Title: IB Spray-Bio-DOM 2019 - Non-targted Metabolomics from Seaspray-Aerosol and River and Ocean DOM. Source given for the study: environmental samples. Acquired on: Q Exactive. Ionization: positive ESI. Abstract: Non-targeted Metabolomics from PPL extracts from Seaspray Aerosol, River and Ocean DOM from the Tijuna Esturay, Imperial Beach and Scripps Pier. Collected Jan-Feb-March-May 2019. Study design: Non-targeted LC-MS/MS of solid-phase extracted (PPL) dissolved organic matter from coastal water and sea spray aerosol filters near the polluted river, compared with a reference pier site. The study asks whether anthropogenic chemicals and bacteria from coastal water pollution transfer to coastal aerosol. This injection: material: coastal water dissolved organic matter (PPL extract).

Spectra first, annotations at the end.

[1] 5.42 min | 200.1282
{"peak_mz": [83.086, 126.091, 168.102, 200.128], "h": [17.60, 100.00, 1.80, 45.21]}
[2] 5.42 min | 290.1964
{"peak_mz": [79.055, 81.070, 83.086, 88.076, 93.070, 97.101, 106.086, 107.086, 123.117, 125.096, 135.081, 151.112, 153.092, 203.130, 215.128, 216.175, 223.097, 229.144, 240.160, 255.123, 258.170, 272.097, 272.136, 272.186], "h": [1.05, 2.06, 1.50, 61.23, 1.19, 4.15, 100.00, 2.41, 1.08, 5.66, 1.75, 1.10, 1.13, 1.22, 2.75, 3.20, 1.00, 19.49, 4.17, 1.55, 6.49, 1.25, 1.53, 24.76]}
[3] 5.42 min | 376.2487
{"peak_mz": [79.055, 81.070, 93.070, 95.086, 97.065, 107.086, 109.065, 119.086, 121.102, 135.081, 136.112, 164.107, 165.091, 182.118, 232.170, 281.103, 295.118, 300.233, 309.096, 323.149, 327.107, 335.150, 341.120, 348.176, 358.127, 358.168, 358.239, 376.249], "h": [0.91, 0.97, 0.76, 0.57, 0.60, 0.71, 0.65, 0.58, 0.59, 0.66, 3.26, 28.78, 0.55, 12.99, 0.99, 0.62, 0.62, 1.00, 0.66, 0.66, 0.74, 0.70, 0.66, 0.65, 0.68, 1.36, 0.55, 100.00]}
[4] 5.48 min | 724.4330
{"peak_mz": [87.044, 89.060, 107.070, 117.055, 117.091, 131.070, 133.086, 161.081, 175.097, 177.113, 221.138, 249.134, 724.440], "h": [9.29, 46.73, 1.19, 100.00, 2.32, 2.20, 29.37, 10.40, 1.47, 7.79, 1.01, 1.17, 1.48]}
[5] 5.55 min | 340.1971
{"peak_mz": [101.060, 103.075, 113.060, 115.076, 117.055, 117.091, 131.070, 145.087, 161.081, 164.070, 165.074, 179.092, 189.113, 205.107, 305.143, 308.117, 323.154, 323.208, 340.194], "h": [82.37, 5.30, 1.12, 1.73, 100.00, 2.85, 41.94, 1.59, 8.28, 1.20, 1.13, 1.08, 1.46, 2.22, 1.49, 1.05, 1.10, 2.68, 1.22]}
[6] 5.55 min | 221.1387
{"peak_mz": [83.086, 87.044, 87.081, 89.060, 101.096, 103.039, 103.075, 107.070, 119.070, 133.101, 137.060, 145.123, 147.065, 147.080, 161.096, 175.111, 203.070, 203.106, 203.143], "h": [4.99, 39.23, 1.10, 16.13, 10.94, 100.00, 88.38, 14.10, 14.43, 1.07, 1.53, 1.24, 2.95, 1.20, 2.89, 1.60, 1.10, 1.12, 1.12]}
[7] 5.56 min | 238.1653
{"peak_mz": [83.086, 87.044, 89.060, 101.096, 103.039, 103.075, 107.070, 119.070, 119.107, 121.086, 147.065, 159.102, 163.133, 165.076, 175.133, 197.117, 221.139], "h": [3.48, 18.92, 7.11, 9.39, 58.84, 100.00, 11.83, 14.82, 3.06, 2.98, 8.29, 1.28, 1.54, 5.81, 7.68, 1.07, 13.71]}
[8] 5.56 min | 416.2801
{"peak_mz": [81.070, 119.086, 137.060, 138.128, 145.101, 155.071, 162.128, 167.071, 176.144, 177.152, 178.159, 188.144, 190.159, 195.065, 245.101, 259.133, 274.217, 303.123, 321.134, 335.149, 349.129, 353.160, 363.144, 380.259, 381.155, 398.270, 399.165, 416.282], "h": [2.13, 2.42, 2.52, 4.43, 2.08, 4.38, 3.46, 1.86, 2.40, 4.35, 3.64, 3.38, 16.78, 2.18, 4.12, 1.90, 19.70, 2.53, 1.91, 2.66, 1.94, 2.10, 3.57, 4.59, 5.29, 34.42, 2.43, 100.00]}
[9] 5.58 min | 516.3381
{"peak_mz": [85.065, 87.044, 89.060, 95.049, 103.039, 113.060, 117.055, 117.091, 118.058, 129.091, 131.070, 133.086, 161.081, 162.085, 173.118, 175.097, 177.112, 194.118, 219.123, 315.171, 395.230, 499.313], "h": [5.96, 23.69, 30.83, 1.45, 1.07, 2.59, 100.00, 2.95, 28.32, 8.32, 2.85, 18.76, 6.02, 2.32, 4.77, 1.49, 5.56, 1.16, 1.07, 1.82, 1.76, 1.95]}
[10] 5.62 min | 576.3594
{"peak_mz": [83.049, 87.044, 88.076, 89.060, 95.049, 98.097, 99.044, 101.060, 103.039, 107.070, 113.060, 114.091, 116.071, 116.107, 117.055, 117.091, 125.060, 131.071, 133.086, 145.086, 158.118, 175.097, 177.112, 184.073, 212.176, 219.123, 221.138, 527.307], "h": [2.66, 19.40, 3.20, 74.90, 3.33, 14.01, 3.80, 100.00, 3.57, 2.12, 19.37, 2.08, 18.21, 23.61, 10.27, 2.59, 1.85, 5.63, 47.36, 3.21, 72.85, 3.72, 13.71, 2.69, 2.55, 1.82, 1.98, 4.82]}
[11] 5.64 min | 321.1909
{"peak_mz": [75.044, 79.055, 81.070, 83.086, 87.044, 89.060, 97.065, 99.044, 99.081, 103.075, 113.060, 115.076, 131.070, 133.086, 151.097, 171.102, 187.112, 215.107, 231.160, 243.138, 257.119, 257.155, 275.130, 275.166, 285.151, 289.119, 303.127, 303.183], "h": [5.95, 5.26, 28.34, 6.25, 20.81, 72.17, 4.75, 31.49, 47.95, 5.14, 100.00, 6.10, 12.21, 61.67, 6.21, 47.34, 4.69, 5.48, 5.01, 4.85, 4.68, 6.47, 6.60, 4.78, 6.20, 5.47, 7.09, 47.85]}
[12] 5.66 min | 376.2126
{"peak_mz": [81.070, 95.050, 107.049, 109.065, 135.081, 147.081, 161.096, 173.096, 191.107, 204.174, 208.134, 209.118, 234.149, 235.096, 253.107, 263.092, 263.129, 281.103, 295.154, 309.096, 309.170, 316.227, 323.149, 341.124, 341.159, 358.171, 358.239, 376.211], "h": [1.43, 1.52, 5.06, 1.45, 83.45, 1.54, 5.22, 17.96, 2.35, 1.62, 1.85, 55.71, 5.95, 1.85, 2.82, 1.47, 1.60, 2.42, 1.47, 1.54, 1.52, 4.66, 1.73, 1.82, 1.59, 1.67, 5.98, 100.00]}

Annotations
1 (200.1282): Ion C10H18NO3+, likely [M+H]+ of C10H17NO3; structure open.
Fragment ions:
- 200.128 C10H18NO3+ precursor
- 126.091 C7H12NO+
- 83.086 C6H11+
2 (290.1964): Level 3: related to the [M+H]+ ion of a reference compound, O=C(CCCCCCCCCO)N(CCO)CCO, with +O -H2 (+13.9793 Da). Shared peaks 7, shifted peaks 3. Formula C14H27NO5, [M+H]+. Reads as CH2 oxidized to a carbonyl. The formula is firmer than the structure.
Fragment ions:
- 272.186 C14H26NO4+
- 229.144 C12H21O4+
- 125.096 C8H13O+
- 107.086 C8H11+
- 106.086 C4H12NO2+
- 97.101 C7H13+
- 93.070 C7H9+
- 88.076 C4H10NO+
- 83.086 C6H11+
- 81.070 C6H9+
- 79.055 C6H7+
3 (376.2487): Ion formula C22H34NO4+; adduct and structure open.
Fragment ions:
- 376.249 C22H34NO4+ precursor
- 182.118 C10H16NO2+
- 164.107 C10H14NO+
- 136.112 C9H14N+
4 (724.4330): Ion C31H66NO17+, likely [M+NH4]+ of C31H62O17; structure open.
Possible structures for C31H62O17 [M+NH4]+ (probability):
- COC(=O)COCCOCCOCCOCCOCCOCCOCCOCCOCCOCCOCCOCCOCCOCCO (0.44)
- O=C(O)CCOCCOCCOCCOCCOCCOCCOCCOCCOCCOCCOCCOCCOCCOCCO (0.09)
- something else (0.47)
Fragment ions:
- 724.440 C31H66NO17+ precursor
- 177.113 C8H17O4+
- 161.081 C7H13O4+
- 133.086 C6H13O3+
- 117.055 C5H9O3+
- 89.060 C4H9O2+
- 87.044 C4H7O2+
5 (340.1971): Ion C14H30NO8+, likely [M+NH4]+ of C14H26O8; structure open.
Possible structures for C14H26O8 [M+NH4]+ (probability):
- COC(=O)COCCOCCOCCOCCOCC(C)=O (in silico) (0.13)
- COC(=O)CCOCCOCCOCCOCCC(=O)OC (0.03)
- O=CCCOCCOCCOCCOCCOCCC(=O)O (0.03)
- something else (0.81)
Fragment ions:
- 340.194 C14H30NO8+ precursor
- 161.081 C7H13O4+
- 131.070 C6H11O3+
- 117.055 C5H9O3+
- 103.075 C5H11O2+
- 101.060 C5H9O2+
6 (221.1387): Ion C10H21O5+, likely [M+H]+ of C10H20O5; structure open.
Possible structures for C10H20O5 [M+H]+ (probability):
- 2-[2-(2-butoxyethoxy)ethoxy]acetic acid, CCCCOCCOCCOCC(=O)O (0.34)
- something else (0.66)
Fragment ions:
- 119.070 C5H11O3+
- 107.070 C4H11O3+
- 103.075 C5H11O2+
- 103.039 C4H7O3+
- 101.096 C6H13O+
- 89.060 C4H9O2+
- 87.044 C4H7O2+
- 83.086 C6H11+
7 (238.1653): Ion formula C10H24NO5+; adduct and structure open.
Fragment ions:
- 221.139 C10H21O5+
- 175.133 C9H19O3+
- 165.076 C6H13O5+
- 119.070 C5H11O3+
- 107.070 C4H11O3+
- 103.075 C5H11O2+
- 103.039 C4H7O3+
- 101.096 C6H13O+
- 89.060 C4H9O2+
- 87.044 C4H7O2+
8 (416.2801): Ion C25H38NO4+, likely [M+H]+ of C25H37NO4; structure open.
Possible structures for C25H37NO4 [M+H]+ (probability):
- Phomacin C, CC1=CC2C=C(C)C(C)C3C(CC(C)C)NC(=O)C23C(=O)C=CC(O)CC(CO)C1 (0.09)
- Cytochrysin B, CC1=CC2C=C(C)C(C)C3C(CC(C)C)NC(=O)C23OC(=O)C=CC(O)CC(C)C1 (0.04)
- something else (0.87)
Fragment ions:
- 416.282 C25H38NO4+ precursor
- 398.270 C25H36NO3+
- 380.259 C25H34NO2+
- 274.217 C18H28NO+
- 259.133 C16H19O3+
- 195.065 C10H11O4+
- 190.159 C13H20N+
- 188.144 C13H18N+
- 178.159 C12H20N+
- 177.152 C12H19N+•
- 176.144 C12H18N+
- 167.071 C9H11O3+
- 162.128 C11H16N+
- 155.071 C8H11O3+
- 145.101 C11H13+
- 138.128 C9H16N+
- 137.060 C8H9O2+
- 119.086 C9H11+
- 81.070 C6H9+
9 (516.3381): Ion C23H50NO11+, likely [M+NH4]+ of C23H46O11; structure open.
Possible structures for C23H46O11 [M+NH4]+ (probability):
- CCCCOCCOCCOCCOCCOCCOCCOCCOCCOCC(=O)OC (0.17)
- CC(C)(C)OC(=O)CCOCCOCCOCCOCCOCCOCCOCCOCCO (0.09)
- C=CCOCCOCCOCCOCCOCCOCCOCCOCCOCCOCCO (0.05)
- something else (0.69)
Fragment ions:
- 177.112 C8H17O4+
- 173.118 C9H17O3+
- 161.081 C7H13O4+
- 133.086 C6H13O3+
- 129.091 C7H13O2+
- 117.055 C5H9O3+
- 89.060 C4H9O2+
- 87.044 C4H7O2+
- 85.065 C5H9O+
10 (576.3594): Ion formula C25H54NO13+; adduct and structure open.
Fragment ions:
- 527.307 C24H47O12+
- 177.112 C8H17O4+
- 158.118 C8H16NO2+
- 133.086 C6H13O3+
- 131.071 C6H11O3+
- 117.055 C5H9O3+
- 113.060 C6H9O2+
- 101.060 C5H9O2+
- 89.060 C4H9O2+
- 87.044 C4H7O2+
11 (321.1909): Ion C15H29O7+, likely [M+H]+ of C15H28O7; structure open.
Fragment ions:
- 187.112 C13H15O+
- 171.102 C9H15O3+
- 151.097 C6H15O4+
- 133.086 C6H13O3+
- 131.070 C6H11O3+
- 115.076 C6H11O2+
- 113.060 C6H9O2+
- 103.075 C5H11O2+
- 99.081 C6H11O+
- 99.044 C5H7O2+
- 97.065 C6H9O+
- 89.060 C4H9O2+
- 87.044 C4H7O2+
- 83.086 C6H11+
- 81.070 C6H9+
- 79.055 C6H7+
- 75.044 C3H7O2+
12 (376.2126): Ion formula C21H30NO5+; adduct and structure open.
Fragment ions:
- 376.211 C21H30NO5+ precursor
- 234.149 C14H20NO2+
- 209.118 C12H17O3+
- 173.096 C12H13O+
- 161.096 C11H13O+
- 135.081 C9H11O+
- 107.049 C7H7O+
